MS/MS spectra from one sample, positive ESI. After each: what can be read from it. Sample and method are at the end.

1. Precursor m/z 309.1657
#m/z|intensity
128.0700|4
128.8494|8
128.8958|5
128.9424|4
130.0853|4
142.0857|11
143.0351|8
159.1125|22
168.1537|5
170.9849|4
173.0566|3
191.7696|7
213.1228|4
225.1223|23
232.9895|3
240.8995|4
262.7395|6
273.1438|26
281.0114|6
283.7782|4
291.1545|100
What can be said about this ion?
Ion C12H25N2O7+, likely [M+H]+ of C12H24N2O7; structure open. Elutes at 52 s.
Structure candidates for C12H24N2O7 [M+H]+, most likely first: fructosyl-lysine, NC(CCCCNCC(=O)C(O)C(O)C(O)CO)C(=O)O 0.13; not listed 0.87
Annotated peaks: 291.1545 C12H23N2O6+ (H2O lost); 273.1438 C12H21N2O5+ (2 H2O lost); 225.1223 C11H17N2O3+ (CH8O4 lost); 159.1125 C7H15N2O2+; 142.0857 C7H12NO2+; 128.0700 C6H10NO2+

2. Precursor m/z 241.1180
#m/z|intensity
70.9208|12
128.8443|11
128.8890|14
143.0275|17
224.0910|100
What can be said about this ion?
Composition C11H17N2O4+; not identified further. Elutes at 185 s.
Annotated peaks: 224.0910 C11H14NO4+ (NH3 lost)

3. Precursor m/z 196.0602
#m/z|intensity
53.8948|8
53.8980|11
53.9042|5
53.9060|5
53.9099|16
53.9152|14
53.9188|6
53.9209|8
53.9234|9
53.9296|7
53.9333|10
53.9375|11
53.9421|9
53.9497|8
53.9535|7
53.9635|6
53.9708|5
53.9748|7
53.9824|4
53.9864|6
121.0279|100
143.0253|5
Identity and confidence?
Composition C9H10NO4+; not identified further. Elutes at 197 s.
Annotated peaks: 121.0279 C7H5O2+ (C2H5NO2 lost)

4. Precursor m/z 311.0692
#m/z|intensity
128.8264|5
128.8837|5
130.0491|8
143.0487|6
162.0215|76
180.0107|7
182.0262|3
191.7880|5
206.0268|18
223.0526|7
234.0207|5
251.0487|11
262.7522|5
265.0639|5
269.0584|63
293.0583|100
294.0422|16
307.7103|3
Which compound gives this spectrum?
Ion C13H15N2O5S+, likely [M+H]+ of C13H14N2O5S; structure open. Class: Carboxylic acids and derivatives. Elutes at 263 s.
Annotated peaks: 294.0422 C13H12NO5S+ (NH3 lost); 293.0583 C13H13N2O4S+ (H2O lost); 269.0584 C11H13N2O4S+ (C2H2O lost); 265.0639 C12H13N2O3S+ (CH2O2 lost); 251.0487 C11H11N2O3S+ (C2H4O2 lost); 234.0207 C11H8NO3S+ (C2H7NO2 lost); 223.0526 C10H11N2O2S+ (C3H4O3 lost); 206.0268 C10H8NO2S+; 180.0107 C8H6NO2S+; 162.0215 C5H8NO3S+; 143.0487 C10H7O+; 130.0491 C5H8NO3+

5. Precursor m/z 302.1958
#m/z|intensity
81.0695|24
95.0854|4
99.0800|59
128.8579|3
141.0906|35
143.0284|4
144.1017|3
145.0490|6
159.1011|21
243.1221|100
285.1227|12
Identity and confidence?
Composition C15H28NO5+; not identified further. Elutes at 309 s.
Annotated peaks: 243.1221 C12H19O5+ (C3H9N lost); 159.1011 C8H15O3+; 145.0490 C6H9O4+; 141.0906 C8H13O2+; 99.0800 C6H11O+; 81.0695 C6H9+

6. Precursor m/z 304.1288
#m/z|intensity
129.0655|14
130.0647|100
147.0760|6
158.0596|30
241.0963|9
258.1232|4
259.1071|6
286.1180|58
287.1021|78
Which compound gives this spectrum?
Ion C15H18N3O4+, likely [M+H]+ of C15H17N3O4; structure open. Class: Carboxylic acids and derivatives. Elutes at 311 s.
Structure candidates for C15H17N3O4 [M+H]+, most likely first: indol-3-ylacetylglutamine, NC(=O)CCC(NC(=O)Cc1c[nH]c2ccccc12)C(=O)O 0.38; NC(=O)CCC(NC(=O)Cc1cc2ccccc2[nH]1)C(=O)O 0.04; not listed 0.58
Annotated peaks: 287.1021 C15H15N2O4+ (NH3 lost); 286.1180 C15H16N3O3+ (H2O lost); 259.1071 C14H15N2O3+ (CH3NO lost); 241.0963 C14H13N2O2+ (CH5NO2 lost); 158.0596 C10H8NO+; 147.0760 C5H11N2O3+; 130.0647 C9H8N+; 129.0655 C5H9N2O2+

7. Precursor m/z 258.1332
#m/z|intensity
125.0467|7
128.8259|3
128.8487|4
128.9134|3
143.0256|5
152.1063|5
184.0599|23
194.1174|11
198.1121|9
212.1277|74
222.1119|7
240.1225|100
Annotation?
Ion C12H20NO5+, likely [M+H]+ of C12H19NO5; structure open. Class: Carboxylic acids and derivatives. Elutes at 368 s.
Annotated peaks: 240.1225 C12H18NO4+ (H2O lost); 222.1119 C12H16NO3+ (2 H2O lost); 212.1277 C11H18NO3+ (CH2O2 lost); 198.1121 C10H16NO3+ (C2H4O2 lost); 194.1174 C11H16NO2+ (CH2O2 + H2O lost); 184.0599 C8H10NO4+ (C4H10O lost); 152.1063 C9H14NO+

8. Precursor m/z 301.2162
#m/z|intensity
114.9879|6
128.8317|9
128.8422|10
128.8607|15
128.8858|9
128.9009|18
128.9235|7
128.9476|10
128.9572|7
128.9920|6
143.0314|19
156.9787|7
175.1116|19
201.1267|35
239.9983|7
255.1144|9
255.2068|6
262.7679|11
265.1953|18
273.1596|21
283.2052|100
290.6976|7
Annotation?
Ion C20H29O2+, likely [M+H]+ of C20H28O2; structure open. Elutes at 411 s.
Structure candidates, most likely first: Norgesterone, C=CC1(O)CCC2C3CCC4=C(CCC(=O)C4)C3CCC21C as [M+H]+ 0.50; C=CC1=CC(=O)C2C(CCC3C(C)(C)C(O)CC(O)C23C)C1C as [M+H-H2O]+ 0.04; Ineketone, C=CC1(C)C=C2C(=O)CC3(O)C(CCCC3(C)C)C2(C)C(O)C1 as [M+H-H2O]+ 0.03; not listed 0.43
Annotated peaks: 283.2052 C20H27O+ (H2O lost); 265.1953 C20H25+ (2 H2O lost); 201.1267 C14H17O+; 175.1116 C12H15O+

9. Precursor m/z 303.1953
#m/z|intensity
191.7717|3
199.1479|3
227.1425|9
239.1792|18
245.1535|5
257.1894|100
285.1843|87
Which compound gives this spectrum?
Composition C19H27O3+; not identified further. Elutes at 414 s.
Annotated peaks: 285.1843 C19H25O2+ (H2O lost); 257.1894 C18H25O+ (CH2O2 lost); 245.1535 C16H21O2+ (C3H6O lost); 239.1792 C18H23+ (CH2O2 + H2O lost); 227.1425 C16H19O+ (C3H8O2 lost)

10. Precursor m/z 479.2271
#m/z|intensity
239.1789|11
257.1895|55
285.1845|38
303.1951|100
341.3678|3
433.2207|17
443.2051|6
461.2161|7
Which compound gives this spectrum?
Composition C25H35O9+; not identified further. Elutes at 415 s.
Annotated peaks: 461.2161 C25H33O8+ (H2O lost); 443.2051 C25H31O7+ (2 H2O lost); 433.2207 C24H33O7+ (CH2O2 lost); 303.1951 C19H27O3+; 285.1845 C19H25O2+; 257.1895 C18H25O+; 239.1789 C18H23+

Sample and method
Species: Homo sapiens
Acquired on: LTQ Orbitrap
Treatment: bilberry (Vaccinium myrtillus) supplement
Method: positive ionization, DDA, LTQ Orbitrap
Time: 360 min
Material: urine
Dataset: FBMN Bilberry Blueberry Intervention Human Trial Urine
